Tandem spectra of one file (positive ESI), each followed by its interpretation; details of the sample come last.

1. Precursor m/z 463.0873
85.0289  4 C4H5O2+, 85.0653  38, 86.0686  10, 149.1325  17,
150.1358  14, 287.0547  100 C15H11O6+
Which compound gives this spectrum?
Tentative: Kaempferol 3-glucuronide (C21H18O12, [M+H]+), O=C(O)C1OC(Oc2c(-c3ccc(O)cc3)oc3cc(O)cc(O)c3c2=O)C(O)C(O)C1O, or a close isomer. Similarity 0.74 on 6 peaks. Retention time: 303 s.

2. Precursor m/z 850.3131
149.1326  5 C11H17+, 153.0546  21 C8H9O3+, 167.0704  8 C9H11O3+, 229.0859  5 C14H13O3+,
307.0963  31 C19H15O4+, 311.1275  27 C19H19O4+, 339.1224  100 C20H19O5+, 341.1371  7 C20H21O5+,
351.1224  22 C21H19O5+, 369.1335  4 C21H21O6+
Identity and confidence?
C40H52NO19+; most likely C40H48O19 as [M+NH4]+. No structure assigned. Confidence 0.93. Retention time: 303 s.

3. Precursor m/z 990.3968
167.0703  58 C9H11O3+, 179.0702  25 C10H11O3+, 181.0494  57 C9H9O4+, 191.0702  67 C11H11O3+,
263.0911  32 C14H15O5+, 385.1279  66 C21H21O7+, 417.1541  100 C22H25O8+, 565.2067  80 C31H33O10+,
613.2272  47 C32H37O12+, 775.2798  69 C38H47O17+
Annotation?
C48H64NO21+; most likely C48H60O21 as [M+NH4]+. No structure assigned. Confidence 0.95. Retention time: 306 s.

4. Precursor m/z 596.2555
81.0704  56 C6H9+, 85.0289  82 C4H5O2+, 105.0185  61 C3H5O4+, 109.0286  14 C6H5O2+,
127.0390  52 C6H7O3+, 137.1324  100 C10H17+, 141.0181  22 C6H5O4+, 145.0495  31 C6H9O4+,
231.0499  37 C9H11O7+, 249.0605  22 C9H13O8+
Best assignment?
C25H42NO15+; most likely C25H38O15 as [M+NH4]+. No structure assigned. Confidence 0.97. Retention time: 309 s.

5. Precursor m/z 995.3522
175.0360  14 C8H8NaO3+, 351.1049  3 C15H20NaO8+, 365.1230  4 C18H21O8+, 439.1412  3,
453.1531  5, 747.6661  3, 798.2710  5, 822.1042  3,
833.2938  11, 995.3511  100 precursor
Identity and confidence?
C48H60NaO21+; most likely C48H60O21 as [M+Na]+. No structure assigned. Confidence 0.91. Retention time: 312 s.
Candidates for C48H60O21 [M+Na]+, with the chance of each: COc1cc(C(O)C(CO)Oc2c(OC)cc(C3OCC4C(c5cc(OC)c(OC(CO)C(O)c6ccc(OC7OC(CO)C(O)C(O)C7O)c(OC)c6)c(OC)c5)OCC34)cc2OC)ccc1O (in silico) (0.08) | COc1cc(C(O)C(CO)Oc2c(OC)cc(C3CC4OC(c5cc(OC)c(OC(CO)C(O)c6ccc(OC7OC(CO)C(O)C(O)C7O)c(OC)c6)c(OC)c5)CC4O3)cc2OC)ccc1O (in silico) (0.06) | none of these (0.86)

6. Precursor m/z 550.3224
73.0291  11 C3H5O2+, 85.0289  13 C4H5O2+, 97.0288  12 C5H5O2+, 127.0389  8 C6H7O3+,
133.0496  13 C5H9O4+, 145.0495  14 C6H9O4+, 147.1167  100 C11H15+, 149.1324  42 C11H17+,
203.1794  95 C15H23+, 221.1899  34 C15H25O+
Identity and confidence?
C26H48NO11+; most likely C26H44O11 as [M+NH4]+. No structure assigned. Confidence 0.97. Retention time: 313 s.

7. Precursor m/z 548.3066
85.0289  17 C4H5O2+, 85.0653  37 C5H9O+, 93.0703  14 C7H9+, 105.0186  43 C3H5O4+,
107.0859  26 C8H11+, 121.1014  12 C9H13+, 127.0391  27 C6H7O3+, 145.0495  20 C6H9O4+,
149.1325  100 C11H17+, 231.0499  23 C9H11O7+
Annotation?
C26H46NO11+; most likely C26H42O11 as [M+NH4]+. No structure assigned. Confidence 0.96. Retention time: 317 s.

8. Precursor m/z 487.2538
85.0289  87 C4H5O2+, 119.0858  32 C9H11+, 123.1170  30 C9H15+, 127.0391  41 C6H7O3+,
133.1012  33 C10H13+, 135.1168  100 C10H15+, 145.0495  94 C6H9O4+, 163.0602  28 C6H11O5+,
203.1795  58 C15H23+, 221.1902  46 C15H25O+
Identity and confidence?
The ion is C24H39O10+. Confidence 0.94. Retention time: 323 s.

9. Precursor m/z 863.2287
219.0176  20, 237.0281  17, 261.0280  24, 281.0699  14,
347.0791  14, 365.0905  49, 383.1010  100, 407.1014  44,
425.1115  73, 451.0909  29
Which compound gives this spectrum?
Not annotated. Retention time: 328 s.

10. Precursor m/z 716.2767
85.0289  100 C4H5O2+, 105.0186  42 C3H5O4+, 109.0288  17 C6H5O2+, 127.0390  52 C6H7O3+,
129.0702  16 C10H9+, 141.0183  16 C6H5O4+, 145.0495  21 C6H9O4+, 159.0288  15 C6H7O5+,
231.0495  25 C9H11O7+, 239.1428  30 C17H19O+
Identity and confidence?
C32H46NO17+; most likely C32H42O17 as [M+NH4]+. No structure assigned. Confidence 0.90. Retention time: 334 s.

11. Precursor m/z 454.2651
69.0342  15 C4H5O+, 73.0290  62 C3H5O2+, 85.0290  94 C4H5O2+, 97.0288  59 C5H5O2+,
115.0392  49 C5H7O3+, 127.0391  54 C6H7O3+, 133.0496  73 C5H9O4+, 145.0495  100 C6H9O4+,
163.0601  29 C6H11O5+, 241.0705  15 C11H13O6+
Annotation?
C20H40NO10+; most likely C20H36O10 as [M+NH4]+. No structure assigned. Confidence 1.00. Retention time: 334 s.

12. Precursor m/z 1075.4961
85.0289  31 C4H5O2+, 105.0186  63 C3H5O4+, 127.0390  63 C6H7O3+, 145.0495  40 C6H9O4+,
203.1792  32 C15H23+, 231.0497  36 C9H11O7+, 393.3149  31 C28H41O+, 411.3252  39 C28H43O2+,
439.3210  58 C29H43O3+, 457.3308  100 C29H45O4+
What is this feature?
C51H79O24+; most likely C51H78O24 as [M+H]+. No structure assigned. Confidence 0.98. Retention time: 335 s.

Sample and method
Organism or sample type: Symphyotrichum dumosum
Instrument: Orbitrap Fusion
Sample: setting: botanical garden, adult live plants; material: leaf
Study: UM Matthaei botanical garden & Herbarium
Tags: Plant peptides
MassIVE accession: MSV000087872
